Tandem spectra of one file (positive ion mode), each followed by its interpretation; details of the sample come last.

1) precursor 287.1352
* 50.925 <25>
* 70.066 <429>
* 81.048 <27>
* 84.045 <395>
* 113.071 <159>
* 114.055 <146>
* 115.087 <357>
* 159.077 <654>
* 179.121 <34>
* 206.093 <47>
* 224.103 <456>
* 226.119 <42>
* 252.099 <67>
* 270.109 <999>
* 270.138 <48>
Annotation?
Ion C11H19N4O5+, likely [M+H]+ of C11H18N4O5; structure open. Confidence 0.94. Retention 0.3 min.
Fragment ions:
  270.109 C11H16N3O5+ loss of NH3
  226.119 C10H16N3O3+ loss of CH3NO2
  224.103 C10H14N3O3+ loss of CH5NO2
  206.093 C10H12N3O2+ loss of CH7NO3
  159.077 C6H11N2O3+
  115.087 C5H11N2O+
  114.055 C5H8NO2+
  113.071 C5H9N2O+
  84.045 C4H6NO+
  70.066 C4H8N+
Structure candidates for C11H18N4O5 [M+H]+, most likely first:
  0.17 NC(=O)NCCCC(NC(=O)C1CCC(=O)N1)C(=O)O (in silico)
  0.83 something else

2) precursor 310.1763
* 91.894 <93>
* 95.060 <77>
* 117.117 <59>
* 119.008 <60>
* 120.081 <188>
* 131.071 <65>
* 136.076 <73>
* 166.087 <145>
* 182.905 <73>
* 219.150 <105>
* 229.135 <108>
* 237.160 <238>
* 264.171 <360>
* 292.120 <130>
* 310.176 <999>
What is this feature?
Ion C15H24N3O4+, likely [M+H]+ of C15H23N3O4; structure open. Likely class: Carboxylic acids and derivatives. Confidence 0.83. Retention 0.5 min.
Fragment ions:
  310.176 C15H24N3O4+ (precursor)
  264.171 C14H22N3O2+ loss of CH2O2
  237.160 C13H21N2O2+ loss of C2H3NO2
  229.135 C14H17N2O+ loss of CH7NO3
  219.150 C13H19N2O+ loss of C2H5NO3
  166.087 C9H12NO2+
  136.076 C8H10NO+
  131.071 C6H11O3+
  120.081 C8H10N+
  119.008 C2H3N2O4+
  95.060 C5H7N2+

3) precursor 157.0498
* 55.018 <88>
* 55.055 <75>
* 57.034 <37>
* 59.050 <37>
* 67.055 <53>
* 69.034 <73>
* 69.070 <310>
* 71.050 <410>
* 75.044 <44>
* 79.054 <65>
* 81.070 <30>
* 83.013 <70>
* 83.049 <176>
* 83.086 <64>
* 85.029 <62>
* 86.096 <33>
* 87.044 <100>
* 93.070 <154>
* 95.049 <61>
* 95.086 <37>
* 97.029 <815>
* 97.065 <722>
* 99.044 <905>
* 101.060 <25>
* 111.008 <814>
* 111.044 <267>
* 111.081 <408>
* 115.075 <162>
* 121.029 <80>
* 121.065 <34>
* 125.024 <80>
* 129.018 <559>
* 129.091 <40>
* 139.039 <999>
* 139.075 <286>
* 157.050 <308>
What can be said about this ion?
Composition C7H9O4+; not identified further. Confidence 1.00. Retention 0.5 min.
Fragment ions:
  157.050 C7H9O4+ (precursor)
  139.039 C7H7O3+ loss of H2O
  129.018 C5H5O4+ loss of C2H4
  125.024 C6H5O3+ loss of CH4O
  121.029 C7H5O2+ loss of 2 H2O
  111.044 C6H7O2+ loss of CH2O2
  111.008 C5H3O3+ loss of C2H6O
  99.044 C5H7O2+ loss of C2H2O2
  97.029 C5H5O2+ loss of C2H4O2
  95.049 C6H7O+ loss of CH2O3
  87.044 C4H7O2+ loss of C3H2O2
  85.029 C4H5O2+ loss of C3H4O2
  83.049 C5H7O+ loss of C2H2O3
  83.013 C4H3O2+ loss of C3H6O2
  79.054 C6H7+ loss of CH2O4
  75.044 C3H7O2+ loss of C4H2O2
  71.050 C4H7O+ loss of C3H2O3
  69.070 C5H9+ loss of C2O4
  69.034 C4H5O+ loss of C3H4O3
  67.055 C5H7+ loss of C2H2O4
  55.055 C4H7+
  55.018 C3H3O+

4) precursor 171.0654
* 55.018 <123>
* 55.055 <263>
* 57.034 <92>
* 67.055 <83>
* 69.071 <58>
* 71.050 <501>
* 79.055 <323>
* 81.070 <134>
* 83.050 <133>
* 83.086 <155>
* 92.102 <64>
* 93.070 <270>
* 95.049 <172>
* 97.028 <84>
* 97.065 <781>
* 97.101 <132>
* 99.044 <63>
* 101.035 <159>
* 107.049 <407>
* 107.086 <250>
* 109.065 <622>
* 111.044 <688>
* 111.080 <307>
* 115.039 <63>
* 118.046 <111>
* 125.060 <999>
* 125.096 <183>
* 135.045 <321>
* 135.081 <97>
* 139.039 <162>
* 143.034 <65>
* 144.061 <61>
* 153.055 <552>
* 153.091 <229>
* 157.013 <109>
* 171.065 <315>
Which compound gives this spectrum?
Ion C8H11O4+, likely [M+H]+ of C8H10O4; structure open. Confidence 0.77. Retention 0.8 min.
Fragment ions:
  171.065 C8H11O4+ (precursor)
  153.055 C8H9O3+ loss of H2O
  143.034 C6H7O4+ loss of C2H4
  139.039 C7H7O3+ loss of CH4O
  135.045 C8H7O2+ loss of 2 H2O
  125.060 C7H9O2+ loss of CH2O2
  115.039 C5H7O3+ loss of C3H4O
  111.044 C6H7O2+ loss of C2H4O2
  109.065 C7H9O+ loss of CH2O3
  107.049 C7H7O+ loss of CH2O2 + H2O
  99.044 C5H7O2+ loss of C3H4O2
  97.065 C6H9O+ loss of C2H2O3
  97.028 C5H5O2+ loss of C3H6O2
  95.049 C6H7O+ loss of C2H4O3
  93.070 C7H9+ loss of CH2O4
  83.086 C6H11+ loss of C2O4
  83.050 C5H7O+ loss of C3H4O3
  81.070 C6H9+ loss of C2H2O4
  79.055 C6H7+ loss of C2H4O4
  71.050 C4H7O+
  69.071 C5H9+
  67.055 C5H7+
  57.034 C3H5O+
  55.055 C4H7+
  55.018 C3H3O+
Structure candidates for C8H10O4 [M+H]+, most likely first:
  0.07 3,4-dihydroxyphenylglycol, OCC(O)c1ccc(O)c(O)c1
  0.03 1,6-dihydroxy-2-methylcyclohexa-2,4-dienecarboxylic acid, CC1=CC=CC(O)C1(O)C(=O)O
  0.90 something else

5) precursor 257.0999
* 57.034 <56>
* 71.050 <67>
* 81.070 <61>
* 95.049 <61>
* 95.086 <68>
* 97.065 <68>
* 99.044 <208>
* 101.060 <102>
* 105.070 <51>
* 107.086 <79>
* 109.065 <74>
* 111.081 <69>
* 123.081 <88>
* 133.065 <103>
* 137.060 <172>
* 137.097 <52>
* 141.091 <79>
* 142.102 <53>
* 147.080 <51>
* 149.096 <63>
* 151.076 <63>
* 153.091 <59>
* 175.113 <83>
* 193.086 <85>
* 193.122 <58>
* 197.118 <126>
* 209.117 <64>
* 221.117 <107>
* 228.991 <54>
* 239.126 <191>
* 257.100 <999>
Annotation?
Ion C10H18NaO6+, likely [M+Na]+ of C10H18O6; structure open. This ion alone may not settle the call. Confidence 0.93. Retention 2.1 min.
Fragment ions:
  257.100 C10H18NaO6+ (precursor)
  153.091 C9H13O2+
  151.076 C9H11O2+
  141.091 C8H13O2+
  137.060 C8H9O2+
  133.065 C9H9O+
  111.081 C7H11O+
  109.065 C7H9O+
  107.086 C8H11+
  105.070 C8H9+
  101.060 C5H9O2+
  99.044 C5H7O2+
  97.065 C6H9O+
  95.086 C7H11+
  95.049 C6H7O+
  81.070 C6H9+
  71.050 C4H7O+
  57.034 C3H5O+

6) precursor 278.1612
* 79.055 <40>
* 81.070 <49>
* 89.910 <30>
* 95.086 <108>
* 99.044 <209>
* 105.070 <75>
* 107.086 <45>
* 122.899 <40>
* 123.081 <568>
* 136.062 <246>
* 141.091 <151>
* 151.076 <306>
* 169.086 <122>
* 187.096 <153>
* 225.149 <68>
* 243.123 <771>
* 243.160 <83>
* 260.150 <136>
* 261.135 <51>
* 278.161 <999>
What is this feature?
Composition C12H24NO6+; not identified further. Confidence 0.98. Retention 2.3 min.
Fragment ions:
  278.161 C12H24NO6+ (precursor)
  260.150 C12H22NO5+ loss of H2O
  243.123 C12H19O5+ loss of H2O + NH3
  187.096 C9H15O4+ loss of C3H9NO2
  169.086 C9H13O3+
  151.076 C9H11O2+
  141.091 C8H13O2+
  107.086 C8H11+
  105.070 C8H9+
  99.044 C5H7O2+
  95.086 C7H11+
  81.070 C6H9+
  79.055 C6H7+

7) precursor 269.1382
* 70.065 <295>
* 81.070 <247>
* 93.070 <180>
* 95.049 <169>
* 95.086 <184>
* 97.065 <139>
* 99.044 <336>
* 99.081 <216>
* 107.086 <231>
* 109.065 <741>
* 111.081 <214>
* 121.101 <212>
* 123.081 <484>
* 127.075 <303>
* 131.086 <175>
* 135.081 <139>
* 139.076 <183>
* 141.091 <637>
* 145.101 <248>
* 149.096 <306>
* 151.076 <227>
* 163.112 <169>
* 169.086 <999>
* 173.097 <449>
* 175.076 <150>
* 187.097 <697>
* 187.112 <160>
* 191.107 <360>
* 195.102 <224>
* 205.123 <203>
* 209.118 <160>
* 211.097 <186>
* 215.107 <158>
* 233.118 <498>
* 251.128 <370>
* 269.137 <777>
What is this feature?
Unassigned. Retention 2.5 min.

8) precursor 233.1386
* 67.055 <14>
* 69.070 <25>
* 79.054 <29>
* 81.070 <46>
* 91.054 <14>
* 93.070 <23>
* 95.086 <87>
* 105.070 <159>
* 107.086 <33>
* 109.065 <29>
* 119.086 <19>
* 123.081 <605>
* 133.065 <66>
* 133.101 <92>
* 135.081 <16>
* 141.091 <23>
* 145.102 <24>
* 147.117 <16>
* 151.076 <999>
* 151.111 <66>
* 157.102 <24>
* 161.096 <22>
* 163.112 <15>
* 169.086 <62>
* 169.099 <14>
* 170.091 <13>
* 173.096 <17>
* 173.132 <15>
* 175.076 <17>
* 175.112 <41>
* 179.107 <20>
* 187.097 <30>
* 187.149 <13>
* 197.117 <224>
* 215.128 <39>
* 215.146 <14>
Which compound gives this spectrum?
Ion C11H21O5+, likely [M+H]+ of C11H20O5; structure open. Confidence 0.97. Retention 2.9 min.
Fragment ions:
  197.117 C11H17O3+ loss of 2 H2O
  169.086 C9H13O3+ loss of C2H8O2
  151.111 C10H15O+ loss of CH6O4
  151.076 C9H11O2+ loss of C2H10O3
  133.101 C10H13+
  133.065 C9H9O+
  105.070 C8H9+
  95.086 C7H11+
  81.070 C6H9+

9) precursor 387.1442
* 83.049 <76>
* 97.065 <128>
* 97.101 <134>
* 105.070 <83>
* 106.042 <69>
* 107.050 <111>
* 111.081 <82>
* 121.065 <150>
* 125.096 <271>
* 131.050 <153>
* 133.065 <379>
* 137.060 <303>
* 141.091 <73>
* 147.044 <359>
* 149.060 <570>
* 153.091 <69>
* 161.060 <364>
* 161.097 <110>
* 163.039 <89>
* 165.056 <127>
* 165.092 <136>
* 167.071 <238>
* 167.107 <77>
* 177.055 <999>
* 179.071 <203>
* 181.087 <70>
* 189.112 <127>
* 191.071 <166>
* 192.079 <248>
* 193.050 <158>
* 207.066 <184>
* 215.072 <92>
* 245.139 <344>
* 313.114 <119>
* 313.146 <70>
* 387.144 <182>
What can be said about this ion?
Composition C21H23O7+; not identified further. Confidence 0.99. Retention 3.3 min.
Fragment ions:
  387.144 C21H23O7+ (precursor)
  215.072 C13H11O3+
  207.066 C11H11O4+
  193.050 C10H9O4+
  192.079 C11H12O3+•
  191.071 C11H11O3+
  189.112 C9H17O4+
  181.087 C10H13O3+
  179.071 C10H11O3+
  177.055 C10H9O3+
  167.107 C10H15O2+
  167.071 C9H11O3+
  165.092 C10H13O2+
  165.056 C9H9O3+
  163.039 C9H7O3+
  161.097 C11H13O+
  161.060 C10H9O2+
  153.091 C9H13O2+
  149.060 C9H9O2+
  147.044 C9H7O2+
  141.091 C8H13O2+
  137.060 C8H9O2+
  133.065 C9H9O+
  131.050 C9H7O+
  125.096 C8H13O+
  121.065 C8H9O+
  111.081 C7H11O+
  107.050 C7H7O+
  105.070 C8H9+
  97.101 C7H13+
  97.065 C6H9O+
  83.049 C5H7O+
Structure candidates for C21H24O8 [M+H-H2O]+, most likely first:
  0.20 COc1cc(C=CC=O)ccc1OC(CO)C(O)c1cc(OC)c(O)c(OC)c1
  0.15 Nitidanin, COc1cc(C2Oc3cc(C=CCO)cc(OC)c3OC2CO)cc(OC)c1O
  0.04 C=CC(O)c1cc(OC)c2c(c1)OC(c1cc(OC)c(O)c(OC)c1)C(CO)O2
  0.61 something else

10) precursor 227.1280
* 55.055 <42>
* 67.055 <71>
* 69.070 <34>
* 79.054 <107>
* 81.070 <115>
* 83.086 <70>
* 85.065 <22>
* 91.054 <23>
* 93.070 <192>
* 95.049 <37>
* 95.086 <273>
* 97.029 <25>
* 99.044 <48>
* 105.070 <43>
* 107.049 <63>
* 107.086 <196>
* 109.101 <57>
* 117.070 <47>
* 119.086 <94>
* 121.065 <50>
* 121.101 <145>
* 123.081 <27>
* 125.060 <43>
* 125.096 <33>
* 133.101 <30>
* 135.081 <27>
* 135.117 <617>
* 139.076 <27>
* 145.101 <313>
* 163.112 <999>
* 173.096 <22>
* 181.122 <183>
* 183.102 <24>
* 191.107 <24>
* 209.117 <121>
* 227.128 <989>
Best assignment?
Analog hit: Dodecanedioic acid | O=C(O)CCCCCCCCCCC(=O)O | [M+H]+ | delta -4.0313 | -H4. Ion C12H19O4+, neutral C12H18O4. The link is tentative. Retention 3.5 min.
Fragment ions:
  227.128 C12H19O4+ (precursor)
  209.117 C12H17O3+ loss of H2O
  191.107 C12H15O2+ loss of 2 H2O
  181.122 C11H17O2+ loss of CH2O2
  173.096 C12H13O+ loss of 3 H2O
  163.112 C11H15O+ loss of CH2O2 + H2O
  145.101 C11H13+ loss of CH6O4
  135.117 C10H15+ loss of C2H4O4
  133.101 C10H13+ loss of C2H6O4
  125.096 C8H13O+
  125.060 C7H9O2+
  121.101 C9H13+
  121.065 C8H9O+
  119.086 C9H11+
  117.070 C9H9+
  109.101 C8H13+
  107.086 C8H11+
  107.049 C7H7O+
  105.070 C8H9+
  97.029 C5H5O2+
  95.086 C7H11+
  95.049 C6H7O+
  93.070 C7H9+
  91.054 C7H7+
  85.065 C5H9O+
  83.086 C6H11+
  81.070 C6H9+
  79.054 C6H7+
  69.070 C5H9+
  67.055 C5H7+
  55.055 C4H7+

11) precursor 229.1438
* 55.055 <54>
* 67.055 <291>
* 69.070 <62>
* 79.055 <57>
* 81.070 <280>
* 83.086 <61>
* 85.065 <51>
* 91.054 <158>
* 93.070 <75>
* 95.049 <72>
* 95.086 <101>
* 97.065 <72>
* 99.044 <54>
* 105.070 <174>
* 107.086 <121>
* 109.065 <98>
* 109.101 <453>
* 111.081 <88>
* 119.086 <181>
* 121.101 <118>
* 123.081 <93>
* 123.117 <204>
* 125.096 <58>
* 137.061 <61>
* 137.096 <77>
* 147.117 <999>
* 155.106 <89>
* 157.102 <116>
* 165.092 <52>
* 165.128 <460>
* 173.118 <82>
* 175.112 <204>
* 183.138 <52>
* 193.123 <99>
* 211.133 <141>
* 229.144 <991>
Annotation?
[M+H]+ of C12H20O4. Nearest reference: FA 12:2;O2; the fit is partial. The places of the oxygens and of any double bond are not determined. Retention 3.6 min.
Fragment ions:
  229.144 C12H21O4+ (precursor)
  193.123 C12H17O2+ loss of 2 H2O
  183.138 C11H19O2+ loss of CH2O2
  175.112 C12H15O+ loss of 3 H2O
  165.128 C11H17O+ loss of CH2O2 + H2O
  157.102 C12H13+ loss of H8O4
  147.117 C11H15+ loss of CH6O4
  123.117 C9H15+
  121.101 C9H13+
  119.086 C9H11+
  109.101 C8H13+
  109.065 C7H9O+
  107.086 C8H11+
  105.070 C8H9+
  97.065 C6H9O+
  95.086 C7H11+
  95.049 C6H7O+
  93.070 C7H9+
  91.054 C7H7+
  85.065 C5H9O+
  83.086 C6H11+
  81.070 C6H9+
  79.055 C6H7+
  69.070 C5H9+
  67.055 C5H7+
  55.055 C4H7+

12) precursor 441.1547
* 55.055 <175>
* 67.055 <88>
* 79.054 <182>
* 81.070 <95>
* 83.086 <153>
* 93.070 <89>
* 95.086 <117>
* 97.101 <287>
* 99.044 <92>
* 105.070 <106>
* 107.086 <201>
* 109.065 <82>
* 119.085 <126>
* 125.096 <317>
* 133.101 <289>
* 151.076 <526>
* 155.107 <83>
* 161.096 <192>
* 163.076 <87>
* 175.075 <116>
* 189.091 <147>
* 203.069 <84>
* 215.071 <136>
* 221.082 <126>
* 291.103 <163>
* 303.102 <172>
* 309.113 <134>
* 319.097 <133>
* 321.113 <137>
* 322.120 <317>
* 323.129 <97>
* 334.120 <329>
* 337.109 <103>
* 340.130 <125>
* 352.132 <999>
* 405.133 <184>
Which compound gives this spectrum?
Best ion formula, uncertain: C24H25O8+. Confidence 0.56. Retention 4.1 min.
Fragment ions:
  405.133 C24H21O6+ loss of 2 H2O
  352.132 C21H20O5+•
  340.130 C20H20O5+•
  334.120 C21H18O4+•
  323.129 C20H19O4+
  322.120 C20H18O4+•
  321.113 C20H17O4+
  319.097 C20H15O4+
  309.113 C19H17O4+
  303.102 C20H15O3+
  291.103 C19H15O3+
  221.082 C12H13O4+
  215.071 C13H11O3+
  189.091 C12H13O2+
  175.075 C11H11O2+
  163.076 C10H11O2+
  161.096 C11H13O+
  155.107 C9H15O2+
  151.076 C9H11O2+
  133.101 C10H13+
  125.096 C8H13O+
  119.085 C9H11+
  109.065 C7H9O+
  107.086 C8H11+
  105.070 C8H9+
  99.044 C5H7O2+
  97.101 C7H13+
  95.086 C7H11+
  93.070 C7H9+
  83.086 C6H11+
  81.070 C6H9+
  79.054 C6H7+
  67.055 C5H7+
  55.055 C4H7+

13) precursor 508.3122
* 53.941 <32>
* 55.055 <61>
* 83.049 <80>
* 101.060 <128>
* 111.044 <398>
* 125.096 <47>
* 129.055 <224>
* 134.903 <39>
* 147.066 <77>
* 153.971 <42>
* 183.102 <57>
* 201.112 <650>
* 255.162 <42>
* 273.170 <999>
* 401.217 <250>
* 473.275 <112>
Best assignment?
Ion C24H46NO10+, likely [M+NH4]+ of C24H42O10; structure open. Confidence 0.99. Retention 4.3 min.
Fragment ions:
  473.275 C24H41O9+ loss of H2O + NH3
  273.170 C14H25O5+
  201.112 C10H17O4+
  183.102 C10H15O3+
  147.066 C6H11O4+
  129.055 C6H9O3+
  125.096 C8H13O+
  111.044 C6H7O2+
  101.060 C5H9O2+
  83.049 C5H7O+
  55.055 C4H7+
Structure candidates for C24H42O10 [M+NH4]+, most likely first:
  0.40 O=C(CCCCC(=O)OCCCCOC(=O)CCCCC(=O)OCCCCO)OCCCCO
  0.60 something else

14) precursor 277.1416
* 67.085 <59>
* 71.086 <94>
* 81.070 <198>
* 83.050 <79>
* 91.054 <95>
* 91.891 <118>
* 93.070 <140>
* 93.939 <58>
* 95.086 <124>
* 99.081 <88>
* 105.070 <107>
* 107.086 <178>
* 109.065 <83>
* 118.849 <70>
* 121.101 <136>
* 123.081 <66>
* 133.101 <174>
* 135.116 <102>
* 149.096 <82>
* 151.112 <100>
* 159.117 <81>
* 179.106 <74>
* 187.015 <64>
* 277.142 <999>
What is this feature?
Ion C14H22NaO4+, likely [M+Na]+ of C14H22O4; structure open. This ion alone may not settle the call. Confidence 0.92. Retention 4.6 min.
Fragment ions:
  277.142 C14H22NaO4+ (precursor)
  179.106 C11H15O2+ loss of C3H7NaO2
  159.117 C12H15+
  151.112 C10H15O+
  149.096 C10H13O+
  135.116 C10H15+
  133.101 C10H13+
  121.101 C9H13+
  109.065 C7H9O+
  107.086 C8H11+
  105.070 C8H9+
  99.081 C6H11O+
  95.086 C7H11+
  93.070 C7H9+
  91.054 C7H7+
  83.050 C5H7O+
  81.070 C6H9+
  71.086 C5H11+

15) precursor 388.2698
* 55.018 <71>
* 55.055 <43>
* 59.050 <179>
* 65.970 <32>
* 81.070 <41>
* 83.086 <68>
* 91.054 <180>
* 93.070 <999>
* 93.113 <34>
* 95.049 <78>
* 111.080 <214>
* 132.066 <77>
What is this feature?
Composition C20H38NO6+; not identified further. Confidence 0.91. Retention 4.7 min.
Fragment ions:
  111.080 C7H11O+
  95.049 C6H7O+
  93.070 C7H9+
  91.054 C7H7+
  83.086 C6H11+
  81.070 C6H9+
  59.050 C3H7O+
  55.055 C4H7+
  55.018 C3H3O+

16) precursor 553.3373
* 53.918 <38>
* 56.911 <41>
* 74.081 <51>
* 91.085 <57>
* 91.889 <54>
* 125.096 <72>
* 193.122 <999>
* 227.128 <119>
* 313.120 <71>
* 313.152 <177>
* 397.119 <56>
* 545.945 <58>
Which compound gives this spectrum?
No confident match or formula. Retention 5.6 min.

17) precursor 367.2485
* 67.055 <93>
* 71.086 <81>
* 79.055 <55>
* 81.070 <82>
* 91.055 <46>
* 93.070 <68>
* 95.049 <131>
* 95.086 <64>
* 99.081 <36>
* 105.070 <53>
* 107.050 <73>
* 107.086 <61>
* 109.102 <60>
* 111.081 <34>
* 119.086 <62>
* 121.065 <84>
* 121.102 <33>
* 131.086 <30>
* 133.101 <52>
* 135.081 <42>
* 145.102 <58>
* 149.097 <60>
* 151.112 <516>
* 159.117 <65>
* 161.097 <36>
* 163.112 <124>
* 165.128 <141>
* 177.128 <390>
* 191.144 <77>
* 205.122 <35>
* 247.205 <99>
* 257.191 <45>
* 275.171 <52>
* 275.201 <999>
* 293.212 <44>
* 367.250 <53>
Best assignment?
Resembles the [M+H-H2O]+ spectrum of FA 18:2;O3 (m/z 311.2217); the precursor differs by +C3H4O. That gives C21H35O5+. The scaffold is a hypothesis. Retention 5.6 min.
Fragment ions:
  367.250 C21H35O5+ (precursor)
  293.212 C18H29O3+ loss of C3H6O2
  275.201 C18H27O2+ loss of C3H8O3
  257.191 C18H25O+
  205.122 C13H17O2+
  177.128 C12H17O+
  165.128 C11H17O+
  163.112 C11H15O+
  161.097 C11H13O+
  159.117 C12H15+
  151.112 C10H15O+
  149.097 C10H13O+
  145.102 C11H13+
  135.081 C9H11O+
  133.101 C10H13+
  131.086 C10H11+
  121.102 C9H13+
  119.086 C9H11+
  111.081 C7H11O+
  109.102 C8H13+
  107.086 C8H11+
  105.070 C8H9+
  95.086 C7H11+
  95.049 C6H7O+
  93.070 C7H9+
  91.055 C7H7+
  81.070 C6H9+
  79.055 C6H7+
  67.055 C5H7+

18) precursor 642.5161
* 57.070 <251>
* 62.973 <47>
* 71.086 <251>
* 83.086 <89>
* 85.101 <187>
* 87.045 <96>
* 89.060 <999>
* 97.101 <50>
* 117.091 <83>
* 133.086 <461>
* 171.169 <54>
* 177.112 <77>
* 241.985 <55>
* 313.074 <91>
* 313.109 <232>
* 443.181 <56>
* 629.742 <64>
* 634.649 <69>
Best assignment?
Ion C33H72NO10+, likely [M+NH4]+ of C33H68O10; structure open. Likely class: Organooxygen compounds. Confidence 0.94. Retention 6.7 min.
Fragment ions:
  177.112 C8H17O4+
  133.086 C6H13O3+
  117.091 C6H13O2+
  97.101 C7H13+
  89.060 C4H9O2+
  87.045 C4H7O2+
  85.101 C6H13+
  83.086 C6H11+
  71.086 C5H11+
  57.070 C4H9+
Structure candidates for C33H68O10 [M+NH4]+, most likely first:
  0.30 CCCCCCCCCCCCCCCOCCOCCOCCOCCOCCOCCOCCOCCOCCO
  0.70 something else

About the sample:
Organism or sample type: Homo sapiens
Instrument: Q Exactive
Run details: material: skin swab
Project: Pharm vs Control Skin study
Accession: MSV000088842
